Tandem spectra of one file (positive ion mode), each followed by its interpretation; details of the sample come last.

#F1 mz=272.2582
intense (above 20% of base peak): 244.2633 [C15H34NO+ (loss of CO)] 254.2476 [C16H32NO+ (loss of H2O)] 272.2582 [C16H34NO2+ precursor]. moderate (5-20%): 57.0706 [C4H9+] 62.0605 [C2H8NO+] 67.0254 71.0859 [C5H11+] 245.2663. faint (below 5%): 72.0448 [C3H6NO+] 85.1016 [C6H13+] 226.2528 [C15H32N+ (loss of CH2O2)] 244.2891 255.2510.
What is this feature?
Ion C16H34NO2+, likely [M+H]+ of C16H33NO2; structure open. Estimated probability 0.84. RT = 1322 s

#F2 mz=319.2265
intense (above 20% of base peak): 123.0805 [C8H11O+] 151.0753 [C9H11O2+]. moderate (5-20%): 79.0547 [C6H7+] 84.9600 93.0702 [C7H9+] 95.0858 [C7H11+] 105.0701 [C8H9+] 107.0857 [C8H11+] 124.0839 135.0803 [C9H11O+] 149.1322 [C11H17+] 153.0910 [C9H13O2+] 217.1219 [C14H17O2+] 301.2158 [C20H29O2+ (loss of H2O)] 319.2275 [C20H31O3+ precursor]. faint (below 5%): 67.0549 81.0703 [C6H9+] 111.0806 133.0648 152.0783 169.0858 177.1272.
Best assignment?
Composition C20H31O3+; not identified further. Estimated probability 0.99. RT = 1327 s

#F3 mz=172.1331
intense (above 20% of base peak): 67.0547 [C5H7+] 72.0449 83.0859 [C6H11+ (loss of C3H7NO2)] 84.9600 89.0712 102.9705 109.1014 [C8H13+ (loss of CH5NO2)]. moderate (5-20%): 55.0549 [C4H7+] 69.0704 [C5H9+] 90.0745 95.0858 [C7H11+ (loss of C2H7NO2)] 96.9627 110.1048 119.0856 [C9H11+ (loss of 2 H2O + NH3)] 120.9810 128.9506 137.0960 [C9H13O+ (loss of H2O + NH3)] 146.9610 155.1065 [C9H15O2+ (loss of NH3)] 158.9630 159.0504. faint (below 5%): 143.9965.
What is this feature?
Composition C9H18NO2+; not identified further. Estimated probability 0.99. RT = 1327 s

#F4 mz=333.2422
intense (above 20% of base peak): 69.0704 [C5H9+] 81.0702 [C6H9+] 95.0859 [C7H11+] 109.1014 [C8H13+] 123.1169 [C9H15+] 149.1326 [C11H17+] 163.1481 [C12H19+] 231.1379 [C15H19O2+] 315.2319 [C21H31O2+ (loss of H2O)]. moderate (5-20%): 71.0861 [C5H11+] 83.0859 [C6H11+] 93.0703 [C7H9+] 97.1016 [C7H13+] 107.0858 [C8H11+] 121.1014 [C9H13+] 135.1170 [C10H15+] 185.1319 191.1065 [C12H15O2+] 219.1378 [C14H19O2+] 219.2106 316.2353 333.2460 [C21H33O3+ precursor].
What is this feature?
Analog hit: FA 20:3 | [M+H-H2O]+ | delta +43.9898 | +CO2. Ion formula C21H33O3+. Probably a carboxyl group added; the site is not known. The link is tentative. RT = 1328 s

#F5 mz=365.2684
intense (above 20% of base peak): 347.2583 [C22H35O3+ (loss of H2O)] 365.2686 [C22H37O4+ precursor]. moderate (5-20%): 107.0855 [C8H11+] 135.1169 [C10H15+] 305.2467 315.2318 [C21H31O2+ (loss of CH6O2)] 329.2471 [C22H33O2+ (loss of 2 H2O)] 333.2423 [C21H33O3+ (loss of CH4O)] 337.2737 [C21H37O3+ (loss of CO)]. faint (below 5%): 81.0702 [C6H9+] 95.0855 [C7H11+] 97.0651 [C6H9O+] 109.1016 [C8H13+] 119.0858 [C9H11+] 121.1010 [C9H13+] 133.1016 [C10H13+] 135.0805 [C9H11O+] 143.0857 [C11H11+] 149.1328 [C11H17+] 177.1269 [C12H17O+] 263.2001 [C17H27O2+] 319.2622.
Which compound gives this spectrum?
Composition C22H37O4+; not identified further. Estimated probability 0.98. RT = 1328 s

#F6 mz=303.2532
intense (above 20% of base peak): 57.0705 [C4H9+] 69.0704 [C5H9+] 71.0860 [C5H11+] 81.0703 [C6H9+] 85.1016 [C6H13+] 95.0858 [C7H11+] 97.1014 [C7H13+] 109.1014 [C8H13+] 111.1170 [C8H15+] 123.1169 [C9H15+] 211.2056 [C14H27O+ (loss of C3H8O3)] 285.2426 [C17H33O3+ (loss of H2O)]. moderate (5-20%): 55.0548 [C4H7+] 57.0340 [C3H5O+] 67.0548 [C5H7+] 83.0858 [C6H11+] 105.0702 137.1326 [C10H17+] 193.1954 [C14H25+] 212.2092 229.2154 286.2460.
What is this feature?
MG 14:0, C17H34O4, [M+H]+ (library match). Branching and the place of the chain on the backbone are not determined. RT = 1329 s

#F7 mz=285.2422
intense (above 20% of base peak): 57.0705 [C4H9+] 71.0860 [C5H11+] 95.0858 [C7H11+] 285.2430 [C17H33O3+ precursor]. moderate (5-20%): 57.0341 [C3H5O+] 67.0546 [C5H7+] 69.0705 [C5H9+] 81.0703 [C6H9+] 83.0861 [C6H11+] 85.1016 [C6H13+] 97.1014 [C7H13+] 109.1016 [C8H13+] 111.1172 [C8H15+] 123.1169 [C9H15+] 211.2048 229.2158 [C14H29O2+ (loss of C3H4O)]. faint (below 5%): 55.0549 [C4H7+] 67.0261 89.0601 103.0755 [C5H11O2+] 137.1326 [C10H17+] 159.1377 [C9H19O2+].
What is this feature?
Composition C17H33O3+; not identified further. Class: Glycerolipids. Estimated probability 1.00. RT = 1330 s

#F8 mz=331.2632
intense (above 20% of base peak): 57.0705 [C4H9+] 81.0703 [C6H9+] 91.0546 [C7H7+] 95.0858 [C7H11+] 331.2624 [C22H35O2+ precursor]. moderate (5-20%): 67.0547 [C5H7+] 69.0703 [C5H9+] 71.0860 [C5H11+] 83.0858 [C6H11+] 85.1013 [C6H13+] 105.0698 [C8H9+] 109.1014 [C8H13+] 119.0855 [C9H11+] 123.1168 [C9H15+] 131.0858 [C10H11+] 133.1012 [C10H13+] 137.1324 [C10H17+] 145.1010 [C11H13+] 161.1320 [C12H17+] 189.1633 [C14H21+] 239.2365 [C16H31O+ (loss of C6H4O)] 313.2784.
Annotation?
Composition C22H35O2+; not identified further. Estimated probability 0.99. RT = 1331 s

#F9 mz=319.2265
intense (above 20% of base peak): 123.0804 [C8H11O+] 151.0752 [C9H11O2+]. moderate (5-20%): 79.0546 [C6H7+] 93.0701 [C7H9+] 95.0857 [C7H11+] 105.0701 [C8H9+] 124.0837 135.0804 [C9H11O+] 149.1325 [C11H17+] 153.0909 [C9H13O2+] 301.2158 [C20H29O2+ (loss of H2O)] 319.2270 [C20H31O3+ precursor]. faint (below 5%): 81.0703 107.0857 [C8H11+] 133.0647 [C9H9O+] 152.0785 177.1270 [C12H17O+] 217.1223 [C14H17O2+].
Which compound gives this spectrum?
Composition C20H31O3+; not identified further. Estimated probability 0.99. RT = 1333 s

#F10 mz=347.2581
intense (above 20% of base peak): 177.1273 [C12H17O+] 191.1429 [C13H19O+] 347.2583 [C22H35O3+ precursor]. moderate (5-20%): 79.0545 [C6H7+] 93.0702 [C7H9+] 97.1014 [C7H13+] 109.1015 [C8H13+] 119.0854 [C9H11+] 125.0960 [C8H13O+] 329.2474 [C22H33O2+ (loss of H2O)]. faint (below 5%): 55.0550 [C4H7+] 67.0547 [C5H7+] 69.0704 [C5H9+] 71.0856 81.0704 [C6H9+] 83.0858 [C6H11+] 95.0855 [C7H11+] 107.0858 [C8H11+] 109.0649 [C7H9O+] 121.1013 [C9H13+] 135.0808 137.0958 [C9H13O+].
What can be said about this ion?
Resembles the [M+H-H2O]+ spectrum of FA 18:3;O (m/z 277.2162); the precursor differs by +C4H6O. That gives C22H35O3+. The scaffold is a hypothesis. RT = 1339 s

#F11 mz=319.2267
intense (above 20% of base peak): 123.0805 [C8H11O+] 151.0754 [C9H11O2+]. moderate (5-20%): 79.0546 [C6H7+] 93.0703 [C7H9+] 95.0858 [C7H11+] 105.0701 [C8H9+] 107.0858 [C8H11+] 135.0806 [C9H11O+] 153.0910 [C9H13O2+] 301.2162 [C20H29O2+ (loss of H2O)] 319.2274 [C20H31O3+ precursor]. faint (below 5%): 81.0703 124.0838 133.0649 149.1327 [C11H17+] 152.0787 169.0865 177.1277 [C12H17O+] 217.1225 285.2424.
Identity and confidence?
Composition C20H31O3+; not identified further. Estimated probability 0.99. RT = 1339 s

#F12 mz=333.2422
intense (above 20% of base peak): 57.0705 [C4H9+] 69.0704 [C5H9+] 71.0860 [C5H11+] 83.0859 [C6H11+] 95.0858 [C7H11+] 125.1324 [C9H17+] 149.1324 [C11H17+] 191.1065 [C12H15O2+] 219.2107 [C16H27+] 245.1535 [C16H21O2+ (loss of C5H12O)] 314.2771 315.2318 [C21H31O2+ (loss of H2O)]. moderate (5-20%): 81.0702 [C6H9+] 85.1015 [C6H13+] 93.0701 [C7H9+] 107.0858 [C8H11+] 109.1013 [C8H13+] 121.1013 [C9H13+] 135.1166 [C10H15+] 147.1166 [C11H15+] 163.1479 [C12H19+] 316.2350.
Identity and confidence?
Composition C21H33O3+; not identified further. Class: Prenol lipids. Estimated probability 1.00. RT = 1345 s

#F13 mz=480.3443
intense (above 20% of base peak): 104.1073 [C5H14NO+] 480.3450 [C24H51NO6P+ precursor]. moderate (5-20%): 86.0968 [C5H12N+] 184.0734 [C5H15NO4P+].
Identity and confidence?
Composition C24H51NO6P+; not identified further. Class: Glycerophospholipids. Estimated probability 1.00. RT = 1346 s

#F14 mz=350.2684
intense (above 20% of base peak): 149.1322 [C11H17+] 249.1846 [C16H25O2+] 315.2315 [C21H31O2+ (loss of H2O + NH3)] 333.2421 [C21H33O3+ (loss of NH3)]. moderate (5-20%): 57.0704 [C4H9+] 69.0705 [C5H9+] 71.0860 [C5H11+] 81.0702 [C6H9+] 83.0859 [C6H11+] 95.0857 [C7H11+] 121.1015 [C9H13+] 125.1324 [C9H17+] 179.1430 [C12H19O+] 191.1069 [C12H15O2+] 219.2108 [C16H27+] 245.1532 316.2346. faint (below 5%): 97.1013 [C7H13+] 109.1011 [C8H13+] 151.0967 163.1487 [C12H19+] 334.2471.
What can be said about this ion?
Composition C21H36NO3+; not identified further. Estimated probability 1.00. RT = 1347 s

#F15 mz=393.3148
intense (above 20% of base peak): 375.3044 [C28H39+ (loss of H2O)]. moderate (5-20%): 69.0704 [C5H9+] 81.0702 [C6H9+] 83.0859 [C6H11+] 95.0859 [C7H11+] 109.1014 [C8H13+] 123.1169 [C9H15+] 157.1011 [C12H13+] 175.1115 [C12H15O+] 183.1169 [C14H15+] 195.1166 [C15H15+] 197.1324 [C15H17+] 209.1324 [C16H17+] 211.1484 [C16H19+] 221.1320 [C17H17+] 223.1478 [C17H19+] 239.1434 [C17H19O+] 249.1633 251.1786 291.2105 [C22H27+] 376.3077 393.3137 [C28H41O+ precursor].
Which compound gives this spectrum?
Ion formula probably C28H41O+. Estimated probability 0.78. RT = 1348 s

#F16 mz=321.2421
intense (above 20% of base peak): 321.2423 [C20H33O3+ precursor]. moderate (5-20%): 123.0804 [C8H11O+] 179.1429 [C12H19O+] 265.1794 [C16H25O3+ (loss of C4H8)] 303.2316 [C20H31O2+ (loss of H2O)]. faint (below 5%): 57.0704 [C4H9+] 67.0546 [C5H7+] 69.0703 [C5H9+] 71.0860 [C5H11+] 81.0702 [C6H9+] 83.0858 [C6H11+] 89.0597 93.0700 [C7H9+] 95.0857 [C7H11+] 109.1013 [C8H13+] 119.0855 [C9H11+] 121.1010 [C9H13+] 137.0959 [C9H13O+] 139.1116 [C9H15O+] 266.1833 285.2218 [C20H29O+ (loss of 2 H2O)] 304.2353.
Best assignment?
Composition C20H33O3+; not identified further. Estimated probability 1.00. RT = 1349 s

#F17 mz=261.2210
intense (above 20% of base peak): 243.2106 [C18H27+ (loss of H2O)] 261.2209 [C18H29O+ precursor]. moderate (5-20%): 57.0705 [C4H9+] 67.0548 [C5H7+] 81.0703 [C6H9+] 85.1015 [C6H13+] 93.0702 [C7H9+] 95.0858 [C7H11+] 99.0805 [C6H11O+] 107.0856 [C8H11+] 121.1013 [C9H13+] 131.0855 [C10H11+] 135.1168 [C10H15+] 145.1012 [C11H13+] 147.1167 [C11H15+] 149.1323 [C11H17+] 159.1164 [C12H15+] 161.1322 [C12H17+] 163.1479 [C12H19+ (loss of C6H10O)] 173.1323 [C13H17+ (loss of C5H12O)] 177.1637 [C13H21+ (loss of C5H8O)]. faint (below 5%): 133.1013 [C10H13+].
Which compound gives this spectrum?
Composition C18H29O+; not identified further. Estimated probability 1.00. RT = 1349 s

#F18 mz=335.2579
intense (above 20% of base peak): 67.0547 [C5H7+] 69.0704 [C5H9+] 81.0703 [C6H9+] 83.0859 [C6H11+] 89.0601 95.0858 [C7H11+] 109.1015 [C8H13+] 179.1430 [C12H19O+] 319.3012 335.2585 [C21H35O3+ precursor]. moderate (5-20%): 57.0706 [C4H9+] 71.0861 [C5H11+] 93.0703 [C7H9+] 97.1015 [C7H13+] 107.0857 [C8H11+] 121.1014 [C9H13+] 123.1170 [C9H15+] 133.1013 [C10H13+] 135.1168 [C10H15+] 151.0965 161.1326 [C12H17+] 301.2892.
Annotation?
Composition C21H35O3+; not identified further. Estimated probability 1.00. RT = 1350 s

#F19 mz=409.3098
intense (above 20% of base peak): 69.0704 [C5H9+] 81.0702 [C6H9+] 95.0857 [C7H11+] 145.1013 [C11H13+] 283.1703 [C19H23O2+] 363.3051 [C27H39+ (loss of CH2O2)] 381.3152 [C27H41O+ (loss of CO)] 391.2996 [C28H39O+ (loss of H2O)] 409.3089 [C28H41O2+ precursor]. moderate (5-20%): 57.0705 [C4H9+] 83.0859 [C6H11+] 89.0602 97.1013 [C7H13+] 107.0855 [C8H11+] 109.1013 [C8H13+] 121.1012 [C9H13+] 123.1170 [C9H15+] 135.1168 [C10H15+] 199.1484 [C15H19+] 237.1635 [C18H21+] 255.1747 [C18H23O+] 257.1543 [C17H21O2+].
Which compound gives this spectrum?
Composition C28H41O2+; not identified further. Estimated probability 0.92. RT = 1352 s

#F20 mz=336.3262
intense (above 20% of base peak): 57.0704 [C4H9+] 67.0547 [C5H7+] 69.0704 [C5H9+] 71.0860 [C5H11+] 81.0702 [C6H9+] 83.0859 [C6H11+] 95.0858 [C7H11+] 97.1014 [C7H13+] 109.1014 [C8H13+] 111.1169 [C8H15+] 121.1013 [C9H13+] 123.1169 [C9H15+] 133.1012 [C10H13+] 135.1167 [C10H15+] 147.1167 [C11H15+] 301.2888 [C22H37+ (loss of H2O + NH3)] 319.2995 [C22H39O+ (loss of NH3)] 336.3263 [C22H42NO+ precursor]. moderate (5-20%): 55.0549 [C4H7+] 114.0914 [C6H12NO+] 161.1323 [C12H17+] 320.3031.
Annotation?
Ion C22H42NO+, likely [M+H]+ of C22H41NO; structure open. Estimated probability 0.94. RT = 1352 s

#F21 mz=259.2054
intense (above 20% of base peak): 105.0701 [C8H9+] 175.1481 [C13H19+ (loss of C5H8O)] 241.1950 [C18H25+ (loss of H2O)] 259.2057 [C18H27O+ precursor]. moderate (5-20%): 57.0704 [C4H9+] 69.0704 [C5H9+] 71.0861 [C5H11+] 95.0856 [C7H11+] 109.1015 [C8H13+] 131.0855 [C10H11+] 133.1010 [C10H13+] 147.1171 [C11H15+] 148.0474 159.1169 [C12H15+] 161.1328 [C12H17+ (loss of C6H10O)] 171.1170 [C13H15+ (loss of C5H12O)] 173.1329 [C13H17+ (loss of C5H10O)] 176.1516 199.1483 [C15H19+ (loss of C3H8O)] 215.0406 242.1982 245.0505.
What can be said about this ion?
Composition C18H27O+; not identified further. Estimated probability 1.00. RT = 1355 s

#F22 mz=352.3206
intense (above 20% of base peak): 67.0548 [C5H7+] 81.0703 [C6H9+] 95.0859 [C7H11+] 109.1015 [C8H13+] 123.1170 [C9H15+] 335.2945 [C22H39O2+ (loss of NH3)] 352.3209 [C22H42NO2+ precursor]. moderate (5-20%): 57.0706 [C4H9+] 69.0704 [C5H9+] 83.0859 [C6H11+] 97.1015 [C7H13+] 107.0857 [C8H11+] 121.1014 [C9H13+] 135.1171 [C10H15+] 137.1324 [C10H17+] 141.1273 [C9H17O+] 142.1592 [C9H20N+] 151.1481 [C11H19+] 161.1325 [C12H17+] 307.2997 [C21H39O+ (loss of CH3NO)] 317.2842 [C22H37O+ (loss of H2O + NH3)] 336.2978.
What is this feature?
Composition C22H42NO2+; not identified further. Estimated probability 0.99. RT = 1355 s

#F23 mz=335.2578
intense (above 20% of base peak): 179.1429 [C12H19O+] 335.2583 [C21H35O3+ precursor]. moderate (5-20%): 69.0705 [C5H9+] 95.0857 [C7H11+] 123.0805 [C8H11O+] 279.1960 [C17H27O3+ (loss of C4H8)] 317.1961 317.2476 [C21H33O2+ (loss of H2O)] 318.1990. faint (below 5%): 56.9654 57.0705 [C4H9+] 81.0703 [C6H9+] 83.0859 [C6H11+] 93.0704 [C7H9+] 98.9758 109.1014 [C8H13+] 116.9861 121.1014 [C9H13+] 131.0854 [C10H11+] 133.1010 [C10H13+] 134.9968 235.1179.
What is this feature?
Composition C21H35O3+; not identified further. Estimated probability 0.94. RT = 1363 s

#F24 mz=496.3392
intense (above 20% of base peak): 104.1072 [C5H14NO+] 184.0732 [C5H15NO4P+] 496.3395 [C24H51NO7P+ precursor]. moderate (5-20%): 86.0967 [C5H12N+] 478.3287 [C24H49NO6P+ (loss of H2O)]. faint (below 5%): 313.2735.
What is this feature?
LPC 16:0, C24H50NO7P, [M+H]+; lysophosphatidylcholine by its class-specific fragments. RT = 1363 s

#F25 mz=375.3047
intense (above 20% of base peak): 375.3043 [C28H39+ precursor]. moderate (5-20%): 69.0704 [C5H9+] 249.1636 [C19H21+] 250.1703 251.1790 [C19H23+]. faint (below 5%): 57.0704 [C4H9+] 83.0859 [C6H11+] 95.0855 [C7H11+] 109.1015 [C8H13+] 125.1323 [C9H17+] 157.1013 [C12H13+] 195.1166 [C15H15+] 197.1320 [C15H17+] 209.1327 [C16H17+] 211.1485 [C16H19+] 221.1324 [C17H17+] 223.1484 [C17H19+] 235.1477 [C18H19+] 252.1823 277.1953 [C21H25+ (loss of C7H14)] 291.2101 305.2263 [C23H29+ (loss of C5H10)].
Best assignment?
Composition C28H39+; not identified further. Estimated probability 1.00. RT = 1364 s

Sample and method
Sample origin: Pavona decussata
Mass spectrometer: ThermoTM Q-ExactiveTM mass spectrometer
Preparation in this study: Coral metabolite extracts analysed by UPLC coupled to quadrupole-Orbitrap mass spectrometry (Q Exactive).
Material: coral
Data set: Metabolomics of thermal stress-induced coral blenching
